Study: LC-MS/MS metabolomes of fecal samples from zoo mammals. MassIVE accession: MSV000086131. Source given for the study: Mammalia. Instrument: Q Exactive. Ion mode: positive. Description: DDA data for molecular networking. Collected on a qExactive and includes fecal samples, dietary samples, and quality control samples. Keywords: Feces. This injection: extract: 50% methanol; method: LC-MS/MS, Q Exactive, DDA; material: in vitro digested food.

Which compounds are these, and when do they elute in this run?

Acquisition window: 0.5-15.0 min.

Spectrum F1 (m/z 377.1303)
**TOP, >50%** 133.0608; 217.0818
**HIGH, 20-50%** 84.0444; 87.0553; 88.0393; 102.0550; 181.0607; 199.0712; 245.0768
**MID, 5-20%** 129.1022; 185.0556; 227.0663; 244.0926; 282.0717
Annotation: Likely formula C13H20N4O9 ([M+H]+, ion C13H21N4O9+). Confidence 0.96. RT 40 s.
Chance of each structure for C13H20N4O9 [M+H]+: Asp-Glu-Asn, NC(=O)CC(NC(=O)C(CCC(=O)O)NC(=O)C(N)CC(=O)O)C(=O)O (0.46); Glu-Asp-Asn, NC(=O)CC(NC(=O)C(CC(=O)O)NC(=O)C(N)CCC(=O)O)C(=O)O (0.03); other (0.51)
Peaks: 84.0444 = C4H6NO+; 87.0553 = C3H7N2O+; 88.0393 = C3H6NO2+; 102.0550 = C4H8NO2+; 129.1022 = C6H13N2O+; 133.0608 = C4H9N2O3+; 181.0607 = C8H9N2O3+; 185.0556 = C7H9N2O4+; 199.0712 = C8H11N2O4+; 217.0818 = C8H13N2O5+; 227.0663 = C9H11N2O5+; 244.0926 = C9H14N3O5+; 245.0768 = C9H13N2O6+; 282.0717 = C11H12N3O6+ loss of C2H9NO3

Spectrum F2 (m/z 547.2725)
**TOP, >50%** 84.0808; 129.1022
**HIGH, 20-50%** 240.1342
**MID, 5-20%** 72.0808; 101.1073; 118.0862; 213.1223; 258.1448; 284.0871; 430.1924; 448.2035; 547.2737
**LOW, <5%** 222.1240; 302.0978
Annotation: Likely formula C22H38N6O10 ([M+H]+, ion C22H39N6O10+). Confidence 1.00. RT 44 s.
Chance of each structure for C22H38N6O10 [M+H]+: CC(C)C(NC(=O)C(CC(=O)O)NC(=O)CNC(=O)C(CCC(=O)O)NC(=O)C(N)CCCCN)C(=O)O (in silico) (0.15); other (0.85)
Peaks: 72.0808 = C4H10N+; 84.0808 = C5H10N+; 101.1073 = C5H13N2+; 118.0862 = C5H12NO2+; 129.1022 = C6H13N2O+; 222.1240 = C11H16N3O2+; 240.1342 = C11H18N3O3+; 258.1448 = C11H20N3O4+; 284.0871 = C11H14N3O6+; 302.0978 = C11H16N3O7+; 430.1924 = C17H28N5O8+; 448.2035 = C17H30N5O9+ loss of C5H9NO; 547.2737 = C22H39N6O10+ (precursor)

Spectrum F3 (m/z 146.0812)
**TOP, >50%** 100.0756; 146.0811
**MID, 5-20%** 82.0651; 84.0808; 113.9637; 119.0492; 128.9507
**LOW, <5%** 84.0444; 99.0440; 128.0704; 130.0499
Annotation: Likely formula C6H11NO3 ([M+H]+, ion C6H12NO3+). Class: Carboxylic acids and derivatives. Confidence 0.94. RT 50 s.
Chance of each structure for C6H11NO3 [M+H]+: CN1CC(O)CC1C(=O)O (0.30); O=C(O)C1CCC(O)CN1 (0.09); other (0.61)
Peaks: 82.0651 = C5H8N+ loss of CH2O2 + H2O; 84.0444 = C4H6NO+ loss of C2H6O2; 84.0808 = C5H10N+ loss of CH2O3; 100.0756 = C5H10NO+ loss of CH2O2; 130.0499 = C5H8NO3+ loss of CH4; 146.0811 = C6H12NO3+ (precursor)

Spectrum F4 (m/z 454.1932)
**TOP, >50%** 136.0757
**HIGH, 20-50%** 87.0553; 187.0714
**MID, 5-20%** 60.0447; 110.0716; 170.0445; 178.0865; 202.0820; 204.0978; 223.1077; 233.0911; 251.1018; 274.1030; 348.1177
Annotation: Likely formula C19H27N5O8 ([M+H]+, ion C19H28N5O8+). Class: Polypeptides. Confidence 1.00. RT 47 s.
Chance of each structure for C19H27N5O8 [M+H]+: CC(NC(=O)C(CC(N)=O)NC(=O)C(CO)NC(=O)C(N)Cc1ccc(O)cc1)C(=O)O (in silico) (0.22); other (0.78)
Peaks: 60.0447 = C2H6NO+; 87.0553 = C3H7N2O+; 110.0716 = C5H8N3+; 136.0757 = C8H10NO+; 170.0445 = C7H8NO4+; 178.0865 = C10H12NO2+; 187.0714 = C7H11N2O4+; 202.0820 = C7H12N3O4+; 204.0978 = C7H14N3O4+; 223.1077 = C11H15N2O3+; 251.1018 = C12H15N2O4+; 274.1030 = C10H16N3O6+

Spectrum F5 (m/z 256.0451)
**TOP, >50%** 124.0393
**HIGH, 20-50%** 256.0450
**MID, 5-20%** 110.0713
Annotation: Composition C10H10NO7+; not identified further. Confidence 0.98. RT 53 s.
Chance of each structure for C10H9NO7 [M+H]+: O=C(OC(C(=O)O)C(O)C(=O)O)c1cccnc1 (in silico) (0.08); 2,5,6-trihydroxy-2-pyridin-3-yl-1,3-dioxepane-4,7-dione, O=C1OC(O)(c2cccnc2)OC(=O)C(O)C1O (0.05); O=C(OC(C(=O)O)C(O)C(=O)O)c1ccncc1 (in silico) (0.04); other (0.83)
Peaks: 124.0393 = C6H6NO2+; 256.0450 = C10H10NO7+ (precursor)

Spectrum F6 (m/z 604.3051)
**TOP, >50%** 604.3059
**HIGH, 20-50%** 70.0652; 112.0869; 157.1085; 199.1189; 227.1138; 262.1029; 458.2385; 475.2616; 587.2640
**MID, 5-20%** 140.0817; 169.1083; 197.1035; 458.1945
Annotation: Likely formula C23H41N9O10 ([M+H]+, ion C23H42N9O10+). Confidence 0.96. RT 43 s.
Chance of each structure for C23H41N9O10 [M+H]+: CC(C)C(NC(=O)C(CO)NC(=O)C(N)CCCNC(=N)N)C(=O)NC(CC(N)=O)C(=O)NC(CCC(=O)O)C(=O)O (in silico) (0.20); other (0.80)
Peaks: 70.0652 = C4H8N+; 112.0869 = C5H10N3+; 140.0817 = C6H10N3O+; 157.1085 = C6H13N4O+; 169.1083 = C7H13N4O+; 197.1035 = C8H13N4O2+; 199.1189 = C8H15N4O2+; 227.1138 = C9H15N4O3+; 262.1029 = C9H16N3O6+; 458.1945 = C12H28N9O10+; 475.2616 = C18H35N8O7+; 604.3059 = C23H42N9O10+ (precursor)

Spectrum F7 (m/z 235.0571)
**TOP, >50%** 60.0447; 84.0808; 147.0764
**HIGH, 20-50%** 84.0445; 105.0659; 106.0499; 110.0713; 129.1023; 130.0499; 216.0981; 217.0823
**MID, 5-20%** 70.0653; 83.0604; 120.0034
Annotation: Composition C6H13KN4NaO2+; not identified further. This ion alone may not settle the call. Confidence 0.92. RT 37 s.
Peaks: 60.0447 = C2H6NO+; 70.0653 = C4H8N+; 83.0604 = C4H7N2+; 84.0445 = C4H6NO+; 84.0808 = C5H10N+; 105.0659 = C3H9N2O2+; 110.0713 = C5H8N3+; 129.1023 = C6H13N2O+

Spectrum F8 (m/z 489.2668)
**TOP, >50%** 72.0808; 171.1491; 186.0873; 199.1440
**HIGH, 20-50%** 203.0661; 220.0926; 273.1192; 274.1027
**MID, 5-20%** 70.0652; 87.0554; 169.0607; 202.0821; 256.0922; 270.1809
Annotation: Likely formula C20H36N6O8 ([M+H]+, ion C20H37N6O8+). Class: Carboxylic acids and derivatives. Confidence 0.99. RT 42 s.
Chance of each structure for C20H36N6O8 [M+H]+: CC(NC(=O)C(NC(=O)C(N)C(C)C)C(C)C)C(=O)NC(CC(N)=O)C(=O)NC(CO)C(=O)O (in silico) (0.17); other (0.83)
Peaks: 70.0652 = C4H8N+; 72.0808 = C4H10N+; 87.0554 = C3H7N2O+; 169.0607 = C7H9N2O3+; 171.1491 = C9H19N2O+; 186.0873 = C7H12N3O3+; 199.1440 = C10H19N2O2+; 202.0821 = C7H12N3O4+; 203.0661 = C7H11N2O5+; 220.0926 = C7H14N3O5+; 256.0922 = C10H14N3O5+; 270.1809 = C13H24N3O3+; 273.1192 = C10H17N4O5+; 274.1027 = C10H16N3O6+

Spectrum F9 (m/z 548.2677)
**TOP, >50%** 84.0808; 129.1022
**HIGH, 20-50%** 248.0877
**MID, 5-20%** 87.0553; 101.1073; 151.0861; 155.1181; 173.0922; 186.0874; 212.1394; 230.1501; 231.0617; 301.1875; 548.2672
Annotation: Tentative composition C21H38N7O10+. Class: Carboxylic acids and derivatives. Confidence 0.55. RT 40 s.
Peaks: 84.0808 = C5H10N+; 87.0553 = C3H7N2O+; 101.1073 = C5H13N2+; 129.1022 = C6H13N2O+; 151.0861 = C8H11N2O+; 155.1181 = C8H15N2O+; 173.0922 = C7H13N2O3+; 186.0874 = C7H12N3O3+; 212.1394 = C10H18N3O2+; 230.1501 = C10H20N3O3+; 248.0877 = C8H14N3O6+; 301.1875 = C13H25N4O4+; 548.2672 = C21H38N7O10+ (precursor)

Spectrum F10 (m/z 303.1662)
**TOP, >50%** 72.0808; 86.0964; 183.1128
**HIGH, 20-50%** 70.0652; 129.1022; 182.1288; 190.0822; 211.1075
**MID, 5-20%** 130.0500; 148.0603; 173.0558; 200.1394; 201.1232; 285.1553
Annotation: Likely formula C12H22N4O5 ([M+H]+, ion C12H23N4O5+). Confidence 1.00. RT 58 s.
Peaks: 70.0652 = C4H8N+; 72.0808 = C4H10N+; 86.0964 = C5H12N+; 129.1022 = C6H13N2O+; 130.0500 = C5H8NO3+; 148.0603 = C5H10NO4+; 173.0558 = C6H9N2O4+; 182.1288 = C9H16N3O+; 183.1128 = C9H15N2O2+; 190.0822 = C6H12N3O4+; 200.1394 = C9H18N3O2+; 201.1232 = C9H17N2O3+; 211.1075 = C10H15N2O3+ loss of C2H8N2O2; 285.1553 = C12H21N4O4+ loss of H2O

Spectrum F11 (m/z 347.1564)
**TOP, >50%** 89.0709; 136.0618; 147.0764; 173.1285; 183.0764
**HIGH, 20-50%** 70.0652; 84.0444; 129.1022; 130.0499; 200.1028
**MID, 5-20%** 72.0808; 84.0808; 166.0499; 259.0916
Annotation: Likely formula C13H22N4O7 ([M+H]+, ion C13H23N4O7+). Confidence 0.99. RT 41 s.
Chance of each structure for C13H22N4O7 [M+H]+: Ala-Gln-Glu, CC(N)C(=O)NC(CCC(N)=O)C(=O)NC(CCC(=O)O)C(=O)O (0.47); other (0.53)
Peaks: 70.0652 = C4H8N+; 72.0808 = C4H10N+; 84.0444 = C4H6NO+; 84.0808 = C5H10N+; 89.0709 = C3H9N2O+; 129.1022 = C6H13N2O+; 130.0499 = C5H8NO3+; 147.0764 = C5H11N2O3+; 166.0499 = C8H8NO3+; 173.1285 = C8H17N2O2+; 183.0764 = C8H11N2O3+; 200.1028 = C8H14N3O3+; 259.0916 = C10H15N2O6+ loss of C3H8N2O

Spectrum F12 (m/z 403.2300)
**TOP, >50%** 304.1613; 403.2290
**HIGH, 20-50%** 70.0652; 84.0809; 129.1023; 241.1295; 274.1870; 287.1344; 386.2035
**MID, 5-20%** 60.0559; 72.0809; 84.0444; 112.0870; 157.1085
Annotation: Likely formula C16H30N6O6 ([M+H]+, ion C16H31N6O6+). Confidence 0.96. RT 42 s.
Peaks: 70.0652 = C4H8N+; 72.0809 = C4H10N+; 84.0444 = C4H6NO+; 84.0809 = C5H10N+; 112.0870 = C5H10N3+; 129.1023 = C6H13N2O+; 157.1085 = C6H13N4O+; 241.1295 = C10H17N4O3+; 274.1870 = C11H24N5O3+; 287.1344 = C11H19N4O5+; 304.1613 = C11H22N5O5+ loss of C5H9NO; 386.2035 = C16H28N5O6+ loss of NH3; 403.2290 = C16H31N6O6+ (precursor)

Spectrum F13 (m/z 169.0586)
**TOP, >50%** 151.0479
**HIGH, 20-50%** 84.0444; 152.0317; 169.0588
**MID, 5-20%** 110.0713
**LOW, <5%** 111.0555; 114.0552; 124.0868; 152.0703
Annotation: C5H10N2O3, seen as [M+Na]+; assigned to Glutamine, NC(=O)CCC(N)C(=O)O. Confidence 0.91. RT 37 s.
Chance of each structure for C5H10N2O3 [M+Na]+: Glutamine, NC(=O)CCC(N)C(=O)O (0.91); other (0.09)
Peaks: 84.0444 = C4H6NO+ loss of CH4NNaO2; 151.0479 = C5H8N2NaO2+ loss of H2O; 152.0317 = C5H7NNaO3+ loss of NH3; 169.0588 = C5H10N2NaO3+ (precursor)

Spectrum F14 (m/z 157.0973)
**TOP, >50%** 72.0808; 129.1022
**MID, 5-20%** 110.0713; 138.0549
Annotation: Composition C7H13N2O2+; not identified further. May be an in-source fragment. Confidence 1.00. RT 76 s.
Peaks: 72.0808 = C4H10N+ loss of C3H3NO2; 129.1022 = C6H13N2O+ loss of CO

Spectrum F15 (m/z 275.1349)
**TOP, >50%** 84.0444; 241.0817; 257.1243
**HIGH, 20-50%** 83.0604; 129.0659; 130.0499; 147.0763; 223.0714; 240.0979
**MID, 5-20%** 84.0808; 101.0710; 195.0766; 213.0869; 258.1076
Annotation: Likely formula C10H18N4O5 ([M+H]+, ion C10H19N4O5+). Class: Carboxylic acids and derivatives. Confidence 0.99. RT 39 s.
Chance of each structure for C10H18N4O5 [M+H]+: H-Gln-Gln-OH, NC(=O)CCC(N)C(=O)NC(CCC(N)=O)C(=O)O (0.42); other (0.58)
Peaks: 83.0604 = C4H7N2+; 84.0444 = C4H6NO+; 84.0808 = C5H10N+; 101.0710 = C4H9N2O+; 129.0659 = C5H9N2O2+; 130.0499 = C5H8NO3+; 147.0763 = C5H11N2O3+; 195.0766 = C9H11N2O3+ loss of CH8N2O2; 213.0869 = C9H13N2O4+ loss of CH6N2O; 240.0979 = C10H14N3O4+ loss of H2O + NH3; 257.1243 = C10H17N4O4+ loss of H2O; 258.1076 = C10H16N3O5+ loss of NH3

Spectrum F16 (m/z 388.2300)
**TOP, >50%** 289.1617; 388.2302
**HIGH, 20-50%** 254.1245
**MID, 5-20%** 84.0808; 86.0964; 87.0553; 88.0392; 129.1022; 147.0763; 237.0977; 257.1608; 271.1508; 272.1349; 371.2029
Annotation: Likely formula C15H29N7O5 ([M+H]+, ion C15H30N7O5+). Class: Polypeptides. Confidence 0.99. RT 64 s.
Chance of each structure for C15H29N7O5 [M+H]+: Asn-Arg-Val, CC(C)C(NC(=O)C(CCCN=C(N)N)NC(=O)C(N)CC(N)=O)C(=O)O (0.47); other (0.53)
Peaks: 84.0808 = C5H10N+; 86.0964 = C5H12N+; 87.0553 = C3H7N2O+; 88.0392 = C3H6NO2+; 129.1022 = C6H13N2O+; 147.0763 = C5H11N2O3+; 254.1245 = C10H16N5O3+; 257.1608 = C11H21N4O3+; 271.1508 = C10H19N6O3+; 272.1349 = C10H18N5O4+; 289.1617 = C10H21N6O4+ loss of C5H9NO; 371.2029 = C15H27N6O5+ loss of NH3; 388.2302 = C15H30N7O5+ (precursor)

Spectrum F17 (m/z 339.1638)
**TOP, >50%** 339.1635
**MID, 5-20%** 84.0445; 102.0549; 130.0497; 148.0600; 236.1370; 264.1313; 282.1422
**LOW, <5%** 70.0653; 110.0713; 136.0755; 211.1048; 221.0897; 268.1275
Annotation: Likely formula C13H24N4O5 ([M+Na]+, ion C13H24N4NaO5+). Class: Polypeptides. Confidence 0.99. RT 62 s.
Peaks: 70.0653 = C4H8N+; 84.0445 = C4H6NO+; 102.0549 = C4H8NO2+; 110.0713 = C5H8N3+; 130.0497 = C5H8NO3+; 136.0755 = C8H10NO+; 148.0600 = C5H10NO4+; 211.1048 = C8H16N2NaO3+; 221.0897 = C9H14N2NaO3+; 236.1370 = C10H19N3NaO2+; 264.1313 = C11H19N3NaO3+ loss of C2H5NO2; 268.1275 = C10H19N3NaO4+ loss of C3H5NO; 282.1422 = C11H21N3NaO4+ loss of C2H3NO; 339.1635 = C13H24N4NaO5+ (precursor)

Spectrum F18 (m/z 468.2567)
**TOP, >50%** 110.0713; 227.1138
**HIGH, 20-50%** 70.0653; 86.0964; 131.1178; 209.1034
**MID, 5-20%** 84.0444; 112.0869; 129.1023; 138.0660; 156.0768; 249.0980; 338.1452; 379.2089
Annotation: Likely formula C20H33N7O6 ([M+H]+, ion C20H34N7O6+). Class: Polypeptides. Confidence 0.99. RT 44 s.
Chance of each structure for C20H33N7O6 [M+H]+: CC(C)CC(N)C(=O)NC(CCC(N)=O)C(=O)NC(Cc1cnc[nH]1)C(=O)NC(C)C(=O)O (in silico) (0.06); CCC(C)C(N)C(=O)NC(CCC(N)=O)C(=O)NC(Cc1cnc[nH]1)C(=O)NC(C)C(=O)O (in silico) (0.05); other (0.89)
Peaks: 70.0653 = C4H8N+; 84.0444 = C4H6NO+; 86.0964 = C5H12N+; 110.0713 = C5H8N3+; 112.0869 = C5H10N3+; 129.1023 = C6H13N2O+; 131.1178 = C6H15N2O+; 138.0660 = C6H8N3O+; 156.0768 = C6H10N3O2+; 209.1034 = C9H13N4O2+; 227.1138 = C9H15N4O3+; 249.0980 = C11H13N4O3+; 338.1452 = C14H20N5O5+; 379.2089 = C17H27N6O4+ loss of C3H7NO2

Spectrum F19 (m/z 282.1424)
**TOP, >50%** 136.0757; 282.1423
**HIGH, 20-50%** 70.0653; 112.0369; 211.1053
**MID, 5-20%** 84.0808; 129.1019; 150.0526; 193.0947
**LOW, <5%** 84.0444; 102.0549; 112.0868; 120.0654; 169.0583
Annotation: Likely formula C11H21N3O4 ([M+Na]+, ion C11H21N3NaO4+). Confidence 0.95. RT 78 s.
Peaks: 70.0653 = C4H8N+; 84.0444 = C4H6NO+; 84.0808 = C5H10N+; 102.0549 = C4H8NO2+; 112.0369 = C3H7NNaO2+; 112.0868 = C5H10N3+; 120.0654 = C4H10NO3+; 129.1019 = C6H13N2O+; 136.0757 = C8H10NO+; 150.0526 = C6H9NNaO2+; 169.0583 = C5H10N2NaO3+; 193.0947 = C8H14N2NaO2+ loss of C3H7NO2; 211.1053 = C8H16N2NaO3+ loss of C3H5NO; 282.1423 = C11H21N3NaO4+ (precursor)

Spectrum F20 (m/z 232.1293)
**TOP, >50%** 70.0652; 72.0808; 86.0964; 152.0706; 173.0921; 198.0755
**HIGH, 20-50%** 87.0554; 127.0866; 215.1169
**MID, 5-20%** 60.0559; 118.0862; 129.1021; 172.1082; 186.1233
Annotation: Likely formula C9H17N3O4 ([M+H]+, ion C9H18N3O4+). Class: Carboxylic acids and derivatives. Confidence 0.96. RT 49 s.
Chance of each structure for C9H17N3O4 [M+H]+: Asn-Val, CC(C)C(NC(=O)C(N)CC(N)=O)C(=O)O (0.32); other (0.68)
Peaks: 70.0652 = C4H8N+; 72.0808 = C4H10N+; 86.0964 = C5H12N+; 87.0554 = C3H7N2O+; 118.0862 = C5H12NO2+; 127.0866 = C6H11N2O+; 129.1021 = C6H13N2O+; 152.0706 = C8H10NO2+ loss of CH8N2O2; 172.1082 = C7H14N3O2+ loss of C2H4O2; 173.0921 = C7H13N2O3+ loss of C2H5NO; 186.1233 = C8H16N3O2+ loss of CH2O2

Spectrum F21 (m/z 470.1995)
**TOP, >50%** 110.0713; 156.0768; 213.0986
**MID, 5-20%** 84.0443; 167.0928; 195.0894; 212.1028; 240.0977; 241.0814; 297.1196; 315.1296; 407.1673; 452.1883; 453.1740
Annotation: Likely formula C18H27N7O8 ([M+H]+, ion C18H28N7O8+). Class: Polypeptides. Confidence 1.00. RT 40 s.
Chance of each structure for C18H27N7O8 [M+H]+: NC(=O)CCC(N)C(=O)NC(CCC(=O)O)C(=O)NCC(=O)NC(Cc1cnc[nH]1)C(=O)O (in silico) (0.20); other (0.80)
Peaks: 84.0443 = C4H6NO+; 110.0713 = C5H8N3+; 156.0768 = C6H10N3O2+; 167.0928 = C7H11N4O+; 195.0894 = C10H13NO3+•; 212.1028 = C9H14N3O3+; 213.0986 = C8H13N4O3+; 240.0977 = C10H14N3O4+; 241.0814 = C10H13N2O5+; 297.1196 = C12H17N4O5+; 315.1296 = C12H19N4O6+; 407.1673 = C17H23N6O6+ loss of CH5NO2; 452.1883 = C18H26N7O7+ loss of H2O; 453.1740 = C18H25N6O8+ loss of NH3

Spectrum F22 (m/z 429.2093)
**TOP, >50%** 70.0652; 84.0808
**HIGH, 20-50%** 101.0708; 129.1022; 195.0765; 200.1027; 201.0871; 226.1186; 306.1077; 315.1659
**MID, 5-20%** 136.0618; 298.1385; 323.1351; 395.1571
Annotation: Likely formula C17H28N6O7 ([M+H]+, ion C17H29N6O7+). Confidence 1.00. RT 47 s.
Chance of each structure for C17H28N6O7 [M+H]+: CC(NC(=O)C(CCC(N)=O)NC(=O)C1CCCN1C(=O)C(N)CC(N)=O)C(=O)O (in silico) (0.18); other (0.82)
Peaks: 70.0652 = C4H8N+; 84.0808 = C5H10N+; 101.0708 = C4H9N2O+; 129.1022 = C6H13N2O+; 136.0618 = C5H6N5+; 195.0765 = C9H11N2O3+; 200.1027 = C8H14N3O3+; 201.0871 = C8H13N2O4+; 226.1186 = C10H16N3O3+; 298.1385 = C11H18N6O4+•; 306.1077 = C14H16N3O5+; 315.1659 = C13H23N4O5+; 323.1351 = C14H19N4O5+

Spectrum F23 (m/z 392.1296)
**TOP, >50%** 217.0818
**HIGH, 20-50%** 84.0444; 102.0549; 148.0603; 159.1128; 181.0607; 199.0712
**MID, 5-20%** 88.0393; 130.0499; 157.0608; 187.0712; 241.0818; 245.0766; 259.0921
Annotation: Likely formula C14H21N3O10 ([M+H]+, ion C14H22N3O10+). Class: Polypeptides. Confidence 0.97. RT 55 s.
Chance of each structure for C14H21N3O10 [M+H]+: Asp-Glu-Glu, NC(CC(=O)O)C(=O)NC(CCC(=O)O)C(=O)NC(CCC(=O)O)C(=O)O (0.49); other (0.51)
Peaks: 84.0444 = C4H6NO+; 88.0393 = C3H6NO2+; 102.0549 = C4H8NO2+; 130.0499 = C5H8NO3+; 148.0603 = C5H10NO4+; 157.0608 = C6H9N2O3+; 159.1128 = C7H15N2O2+; 181.0607 = C8H9N2O3+; 187.0712 = C7H11N2O4+; 199.0712 = C8H11N2O4+; 217.0818 = C8H13N2O5+; 241.0818 = C10H13N2O5+; 245.0766 = C9H13N2O6+; 259.0921 = C10H15N2O6+

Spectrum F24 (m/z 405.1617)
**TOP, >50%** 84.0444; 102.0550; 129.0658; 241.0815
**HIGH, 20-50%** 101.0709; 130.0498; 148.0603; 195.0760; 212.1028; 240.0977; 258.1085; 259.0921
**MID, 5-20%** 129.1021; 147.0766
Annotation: Likely formula C15H24N4O9 ([M+H]+, ion C15H25N4O9+). Confidence 0.95. RT 53 s.
Peaks: 84.0444 = C4H6NO+; 101.0709 = C4H9N2O+; 102.0550 = C4H8NO2+; 129.0658 = C5H9N2O2+; 129.1021 = C6H13N2O+; 130.0498 = C5H8NO3+; 147.0766 = C5H11N2O3+; 148.0603 = C5H10NO4+; 195.0760 = C9H11N2O3+; 212.1028 = C9H14N3O3+; 240.0977 = C10H14N3O4+; 241.0815 = C10H13N2O5+; 258.1085 = C10H16N3O5+; 259.0921 = C10H15N2O6+

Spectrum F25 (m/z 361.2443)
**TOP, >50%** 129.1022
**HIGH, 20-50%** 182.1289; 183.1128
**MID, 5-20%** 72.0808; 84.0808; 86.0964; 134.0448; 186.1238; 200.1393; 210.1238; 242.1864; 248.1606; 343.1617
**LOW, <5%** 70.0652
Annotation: Likely formula C16H32N4O5 ([M+H]+, ion C16H33N4O5+). Confidence 0.96. RT 46 s.
Peaks: 70.0652 = C4H8N+; 72.0808 = C4H10N+; 84.0808 = C5H10N+; 86.0964 = C5H12N+; 129.1022 = C6H13N2O+; 134.0448 = C4H8NO4+; 182.1289 = C9H16N3O+; 183.1128 = C9H15N2O2+; 186.1238 = C8H16N3O2+; 200.1393 = C9H18N3O2+; 242.1864 = C12H24N3O2+; 248.1606 = C10H22N3O4+

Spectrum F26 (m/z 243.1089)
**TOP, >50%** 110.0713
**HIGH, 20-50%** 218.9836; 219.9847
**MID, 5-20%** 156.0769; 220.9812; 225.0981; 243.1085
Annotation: Composition C9H15N4O4+; not identified further. Class: Carboxylic acids and derivatives. Confidence 1.00. RT 32 s.
Peaks: 110.0713 = C5H8N3+; 156.0769 = C6H10N3O2+ loss of C3H5NO2; 225.0981 = C9H13N4O3+ loss of H2O; 243.1085 = C9H15N4O4+ (precursor)

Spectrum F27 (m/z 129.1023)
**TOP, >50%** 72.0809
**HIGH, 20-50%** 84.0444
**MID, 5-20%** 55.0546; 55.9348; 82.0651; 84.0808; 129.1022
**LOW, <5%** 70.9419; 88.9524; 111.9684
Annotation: Composition C6H13N2O+; not identified further. May be an in-source fragment. Confidence 0.99. RT 71 s.
Peaks: 55.0546 = C4H7+ loss of C2H6N2O; 72.0809 = C4H10N+ loss of C2H3NO; 82.0651 = C5H8N+ loss of CH5NO; 84.0444 = C4H6NO+ loss of C2H7N; 84.0808 = C5H10N+ loss of CH3NO; 129.1022 = C6H13N2O+ (precursor)
